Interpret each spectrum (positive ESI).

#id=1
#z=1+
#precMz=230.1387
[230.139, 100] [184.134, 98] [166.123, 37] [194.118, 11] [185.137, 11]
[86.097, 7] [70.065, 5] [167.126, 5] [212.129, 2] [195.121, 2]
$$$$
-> Ion C11H20NO4+, likely [M+H]+ of C11H19NO4; structure open. Estimated probability 0.96. Retention 0.8 min.

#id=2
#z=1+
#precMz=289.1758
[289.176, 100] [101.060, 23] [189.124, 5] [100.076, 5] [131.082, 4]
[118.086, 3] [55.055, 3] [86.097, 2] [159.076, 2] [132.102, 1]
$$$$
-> The ion is C13H25N2O5+. Estimated probability 1.00. Retention 0.8 min.

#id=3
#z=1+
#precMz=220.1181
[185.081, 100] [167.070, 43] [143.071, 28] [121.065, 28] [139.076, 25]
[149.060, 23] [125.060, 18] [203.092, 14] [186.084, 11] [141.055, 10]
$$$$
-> The ion is C9H18NO5+. Estimated probability 1.00. Retention 0.8 min.

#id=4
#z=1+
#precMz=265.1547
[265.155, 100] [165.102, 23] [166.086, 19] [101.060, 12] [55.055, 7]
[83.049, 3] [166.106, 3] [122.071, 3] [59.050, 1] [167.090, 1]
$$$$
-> The ion is C14H21N2O3+. Estimated probability 0.99. Retention 0.8 min.

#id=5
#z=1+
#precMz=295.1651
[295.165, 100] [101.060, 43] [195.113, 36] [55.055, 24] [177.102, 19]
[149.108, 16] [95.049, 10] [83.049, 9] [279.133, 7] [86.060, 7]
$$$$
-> The ion is C15H23N2O4+. Estimated probability 0.95. Retention 0.8 min.

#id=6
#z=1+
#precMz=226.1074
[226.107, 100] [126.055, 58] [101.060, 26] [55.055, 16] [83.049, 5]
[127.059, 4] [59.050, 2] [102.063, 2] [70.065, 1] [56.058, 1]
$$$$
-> Best ion formula, uncertain: C11H16NO4+. Estimated probability 0.63. Retention 0.8 min.

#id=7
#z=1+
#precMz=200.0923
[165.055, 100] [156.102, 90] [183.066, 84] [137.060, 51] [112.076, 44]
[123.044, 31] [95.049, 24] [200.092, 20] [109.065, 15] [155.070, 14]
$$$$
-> The ion is C9H14NO4+. Estimated probability 0.95. Retention 0.9 min.

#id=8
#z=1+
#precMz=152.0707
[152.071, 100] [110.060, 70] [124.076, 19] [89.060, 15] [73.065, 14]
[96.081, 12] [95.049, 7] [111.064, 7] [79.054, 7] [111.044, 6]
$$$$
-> The ion is C8H10NO2+. Estimated probability 1.00. Retention 0.9 min.

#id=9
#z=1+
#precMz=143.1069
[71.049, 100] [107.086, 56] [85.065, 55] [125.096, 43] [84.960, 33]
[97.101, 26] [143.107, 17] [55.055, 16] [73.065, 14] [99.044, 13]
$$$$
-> Ion C8H15O2+, likely [M+H]+ of C8H14O2; structure open. Estimated probability 0.88. Retention 1.1 min.

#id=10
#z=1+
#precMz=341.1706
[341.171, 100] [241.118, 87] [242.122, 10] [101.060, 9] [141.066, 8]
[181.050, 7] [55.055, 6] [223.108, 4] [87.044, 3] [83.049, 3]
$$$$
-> Formula only (level 4): C16H24N2O6, [M+H]+. Retention 1.1 min.

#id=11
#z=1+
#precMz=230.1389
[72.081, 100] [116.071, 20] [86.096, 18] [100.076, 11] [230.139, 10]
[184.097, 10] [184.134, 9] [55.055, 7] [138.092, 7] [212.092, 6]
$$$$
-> Ion C11H20NO4+, likely [M+H]+ of C11H19NO4; structure open. Class: Carboxylic acids and derivatives. Estimated probability 0.89. Retention 1.1 min.

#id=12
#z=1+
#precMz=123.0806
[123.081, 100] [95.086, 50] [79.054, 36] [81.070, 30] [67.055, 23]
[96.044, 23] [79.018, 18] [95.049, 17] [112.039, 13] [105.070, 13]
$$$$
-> The ion is C8H11O+. Estimated probability 1.00. Retention 1.1 min.

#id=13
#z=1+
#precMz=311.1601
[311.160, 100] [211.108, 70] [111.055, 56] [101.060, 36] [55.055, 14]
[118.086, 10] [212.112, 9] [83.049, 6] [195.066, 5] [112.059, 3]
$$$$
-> Best ion formula, uncertain: C15H23N2O5+. Another ion of the same compound would help confirm this. Estimated probability 0.64. Retention 1.2 min.

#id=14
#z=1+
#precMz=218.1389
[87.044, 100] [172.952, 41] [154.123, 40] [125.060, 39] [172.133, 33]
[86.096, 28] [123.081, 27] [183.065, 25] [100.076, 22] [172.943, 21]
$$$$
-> The ion is C10H20NO4+. Estimated probability 1.00. Retention 1.3 min.

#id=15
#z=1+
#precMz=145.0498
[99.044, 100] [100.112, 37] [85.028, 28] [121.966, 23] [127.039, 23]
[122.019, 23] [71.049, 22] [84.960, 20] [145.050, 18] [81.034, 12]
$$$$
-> The ion is C6H9O4+. Estimated probability 1.00. Retention 1.3 min.

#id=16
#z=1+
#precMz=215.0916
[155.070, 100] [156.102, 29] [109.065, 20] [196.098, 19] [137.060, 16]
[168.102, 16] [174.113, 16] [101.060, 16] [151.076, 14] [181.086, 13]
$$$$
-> Ion C10H15O5+, likely [M+H]+ of C10H14O5; structure open. Estimated probability 0.93. Retention 1.3 min.

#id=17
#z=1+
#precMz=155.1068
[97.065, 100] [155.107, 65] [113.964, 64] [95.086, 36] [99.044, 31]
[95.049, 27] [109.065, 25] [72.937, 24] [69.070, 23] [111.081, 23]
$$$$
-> Ion C9H15O2+, likely [M+H]+ of C9H14O2; structure open. Estimated probability 0.95. Retention 1.3 min.

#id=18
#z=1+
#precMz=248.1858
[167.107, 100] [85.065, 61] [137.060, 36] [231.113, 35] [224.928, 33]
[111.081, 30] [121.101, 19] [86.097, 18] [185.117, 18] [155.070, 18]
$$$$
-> Ion C12H26NO4+, likely [M+NH4]+ of C12H22O4; structure open. Estimated probability 0.96. Retention 1.3 min.

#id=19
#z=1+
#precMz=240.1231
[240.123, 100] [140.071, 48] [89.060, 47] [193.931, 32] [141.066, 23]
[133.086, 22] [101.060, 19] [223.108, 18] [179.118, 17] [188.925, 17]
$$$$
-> The ion is C12H18NO4+. Estimated probability 0.99. Retention 1.4 min.

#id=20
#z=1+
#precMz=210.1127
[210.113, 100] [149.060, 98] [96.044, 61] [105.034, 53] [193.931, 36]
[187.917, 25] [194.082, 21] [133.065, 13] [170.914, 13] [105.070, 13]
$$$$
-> The ion is C11H16NO3+. Estimated probability 0.96. Retention 1.4 min.
Ranked candidates for C11H15NO3 [M+H]+: N,N-bis(2-hydroxyethyl)benzamide, O=C(c1ccccc1)N(CCO)CCO, p=0.21; other, p=0.79

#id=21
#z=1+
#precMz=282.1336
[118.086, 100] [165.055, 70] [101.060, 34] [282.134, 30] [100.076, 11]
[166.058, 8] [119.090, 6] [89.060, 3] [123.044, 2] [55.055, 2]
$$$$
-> Best ion formula, uncertain: C14H20NO5+. Estimated probability 0.64. Retention 1.5 min.

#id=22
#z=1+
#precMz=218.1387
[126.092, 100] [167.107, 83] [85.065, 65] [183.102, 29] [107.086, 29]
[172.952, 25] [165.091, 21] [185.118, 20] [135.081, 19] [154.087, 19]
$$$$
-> The ion is C10H20NO4+. Estimated probability 1.00. Retention 1.5 min.

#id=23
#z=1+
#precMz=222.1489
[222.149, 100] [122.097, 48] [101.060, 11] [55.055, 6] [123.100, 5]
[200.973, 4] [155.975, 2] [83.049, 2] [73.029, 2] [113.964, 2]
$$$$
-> The ion is C13H20NO2+. Estimated probability 1.00. Retention 1.5 min.
Ranked candidates for C13H20NO2 [M]+: Cc1cc(C)[n+](CCCCC(=O)O)c(C)c1 (in silico), p=0.14; other, p=0.86

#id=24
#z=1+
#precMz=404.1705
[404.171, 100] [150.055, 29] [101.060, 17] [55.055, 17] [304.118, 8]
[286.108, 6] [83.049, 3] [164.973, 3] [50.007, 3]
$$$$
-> Best ion formula, uncertain: C21H26NO7+. Estimated probability 0.69. Retention 1.5 min.

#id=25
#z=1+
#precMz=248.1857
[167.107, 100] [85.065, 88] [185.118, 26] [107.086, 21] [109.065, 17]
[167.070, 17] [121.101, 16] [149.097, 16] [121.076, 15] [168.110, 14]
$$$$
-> Ion C12H26NO4+, likely [M+NH4]+ of C12H22O4; structure open. Estimated probability 0.93. Retention 1.5 min.

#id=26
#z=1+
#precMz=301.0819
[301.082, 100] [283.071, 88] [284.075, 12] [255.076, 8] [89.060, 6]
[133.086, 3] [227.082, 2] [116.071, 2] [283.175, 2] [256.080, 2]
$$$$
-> Ion C15H13N2O5+, likely [M+H]+ of C15H12N2O5; structure open. Estimated probability 0.97. Retention 1.5 min.
Ranked candidates for C15H12N2O5 [M+H]+: CN(C)c1ccc2nc3c(C(=O)O)cc(=O)c(O)c-3oc2c1, p=0.43; other, p=0.57

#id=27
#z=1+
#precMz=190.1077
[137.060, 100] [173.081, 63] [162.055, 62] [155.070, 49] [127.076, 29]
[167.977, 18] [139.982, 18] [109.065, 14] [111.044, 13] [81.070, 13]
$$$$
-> Ion C8H16NO4+, likely [M+NH4]+ of C8H12O4; structure open. Estimated probability 0.91. Retention 1.6 min.

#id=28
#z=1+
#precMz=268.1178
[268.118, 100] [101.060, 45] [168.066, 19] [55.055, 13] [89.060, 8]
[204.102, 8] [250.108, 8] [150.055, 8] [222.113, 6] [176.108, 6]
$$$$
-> Ion C13H18NO5+, likely [M+H]+ of C13H17NO5; structure open. Estimated probability 0.84. Retention 1.6 min.

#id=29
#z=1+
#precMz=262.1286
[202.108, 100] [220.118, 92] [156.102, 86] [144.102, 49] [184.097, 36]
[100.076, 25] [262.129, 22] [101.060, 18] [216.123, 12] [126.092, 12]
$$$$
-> Ion C11H20NO6+, likely [M+H]+ of C11H19NO6; structure open. Class: Carboxylic acids and derivatives. Estimated probability 0.99. Retention 1.6 min.

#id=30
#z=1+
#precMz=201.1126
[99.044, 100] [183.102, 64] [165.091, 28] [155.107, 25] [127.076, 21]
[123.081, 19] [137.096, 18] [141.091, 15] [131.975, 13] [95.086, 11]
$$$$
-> The ion is C10H17O4+. Estimated probability 1.00. Retention 1.6 min.

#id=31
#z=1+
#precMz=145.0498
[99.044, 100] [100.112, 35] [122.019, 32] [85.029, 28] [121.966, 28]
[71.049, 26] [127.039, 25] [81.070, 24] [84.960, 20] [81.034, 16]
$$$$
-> The ion is C6H9O4+. Estimated probability 1.00. Retention 1.7 min.

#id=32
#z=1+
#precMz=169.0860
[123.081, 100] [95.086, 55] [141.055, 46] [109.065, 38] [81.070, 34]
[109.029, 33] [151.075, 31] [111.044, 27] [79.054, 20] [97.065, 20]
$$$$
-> The ion is C9H13O3+. Estimated probability 1.00. Retention 1.7 min.

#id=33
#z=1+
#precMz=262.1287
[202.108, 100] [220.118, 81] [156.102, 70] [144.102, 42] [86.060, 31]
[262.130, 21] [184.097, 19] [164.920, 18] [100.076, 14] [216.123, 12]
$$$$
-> Ion C11H20NO6+, likely [M+H]+ of C11H19NO6; structure open. Class: Carboxylic acids and derivatives. Estimated probability 0.98. Retention 1.7 min.

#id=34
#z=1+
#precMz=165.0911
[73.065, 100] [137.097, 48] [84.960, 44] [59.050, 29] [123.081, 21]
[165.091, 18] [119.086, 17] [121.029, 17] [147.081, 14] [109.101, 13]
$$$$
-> The ion is C10H13O2+. May be an in-source fragment. Estimated probability 1.00. Retention 1.8 min.

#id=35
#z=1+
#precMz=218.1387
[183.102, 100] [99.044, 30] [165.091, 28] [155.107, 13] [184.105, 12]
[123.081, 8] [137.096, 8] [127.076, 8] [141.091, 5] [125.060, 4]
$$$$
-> Ion C10H20NO4+, likely [M+NH4]+ of C10H16O4; structure open. Estimated probability 0.99. Retention 1.8 min.
Ranked candidates for C10H16O4 [M+NH4]+: 6,9-dioxo-decanoic acid, CC(=O)CCC(=O)CCCCC(=O)O, p=0.18; other, p=0.82

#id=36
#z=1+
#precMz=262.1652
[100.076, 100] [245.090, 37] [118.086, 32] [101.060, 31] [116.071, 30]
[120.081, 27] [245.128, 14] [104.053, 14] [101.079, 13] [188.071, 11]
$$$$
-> The ion is C12H24NO5+. Estimated probability 0.96. Retention 2.0 min.

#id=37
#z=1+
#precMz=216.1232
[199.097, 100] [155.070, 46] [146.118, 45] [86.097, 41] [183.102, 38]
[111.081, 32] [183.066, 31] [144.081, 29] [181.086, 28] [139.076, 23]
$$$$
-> The ion is C10H18NO4+. Estimated probability 1.00. Retention 2.1 min.

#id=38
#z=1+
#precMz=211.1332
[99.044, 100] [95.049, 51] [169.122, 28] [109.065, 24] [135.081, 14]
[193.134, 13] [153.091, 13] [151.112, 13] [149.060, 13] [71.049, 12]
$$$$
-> The ion is C12H19O3+. Estimated probability 1.00. Retention 2.1 min.

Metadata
Sample origin: Homo sapiens
Instrument: Q Exactive
Study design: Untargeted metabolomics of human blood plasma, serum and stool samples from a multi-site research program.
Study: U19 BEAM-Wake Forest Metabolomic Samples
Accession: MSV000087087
